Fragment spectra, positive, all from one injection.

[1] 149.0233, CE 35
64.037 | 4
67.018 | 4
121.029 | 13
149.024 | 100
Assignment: Ion formula C8H5O3+; adduct and structure open. May be an in-source fragment. Observed at 23.1 min.
Peak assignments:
  149.024: C8H5O3+ (precursor)
  121.029: C7H5O2+ (CO lost)
  67.018: C4H3O+ (C4H2O2 lost)

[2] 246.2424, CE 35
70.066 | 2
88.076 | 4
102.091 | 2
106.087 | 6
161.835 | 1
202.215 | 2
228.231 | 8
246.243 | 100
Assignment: Ion formula C14H32NO2+; adduct and structure open. Observed at 23.1 min.
Peak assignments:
  246.243: C14H32NO2+ (precursor)
  228.231: C14H30NO+ (H2O lost)
  202.215: C12H28NO+ (C2H4O lost)

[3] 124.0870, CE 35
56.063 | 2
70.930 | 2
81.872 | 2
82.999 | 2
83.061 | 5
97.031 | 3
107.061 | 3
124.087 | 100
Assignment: Ion formula C6H10N3+; adduct and structure open. Observed at 24.9 min.
Peak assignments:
  124.087: C6H10N3+ (precursor)
  107.061: C6H7N2+ (NH3 lost)
  83.061: C4H7N2+ (C2H3N lost)

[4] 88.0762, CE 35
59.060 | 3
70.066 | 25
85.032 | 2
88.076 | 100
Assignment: Ion formula C4H10NO+; adduct and structure open. Observed at 23.5 min.
Structure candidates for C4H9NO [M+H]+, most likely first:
  2-(1-Aziridinyl)ethanol, OCCN1CC1: 0.14
  2-aminobut-3-en-2-ol, C=CC(C)(N)O: 0.05
  (1-methylaziridin-2-yl)methanol, CN1CC1CO: 0.04
  not listed: 0.77
Peak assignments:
  88.076: C4H10NO+ (precursor)
  70.066: C4H8N+ (H2O lost)

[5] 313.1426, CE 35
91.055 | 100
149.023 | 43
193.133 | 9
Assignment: No annotation. Observed at 23.5 min.

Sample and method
Species: Mus musculus
Instrument: Thermo Q Exactive Orbitrap
Study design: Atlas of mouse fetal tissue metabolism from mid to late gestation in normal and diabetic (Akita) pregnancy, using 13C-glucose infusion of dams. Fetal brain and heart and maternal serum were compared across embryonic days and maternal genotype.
Sample: treatment: 13C-glucose infusion of dam for 3 hours; material: fetal heart; genotype: Akita diabetic dam; health: diabetic pregnancy (hyperglycemic); time: embryonic day 15
Data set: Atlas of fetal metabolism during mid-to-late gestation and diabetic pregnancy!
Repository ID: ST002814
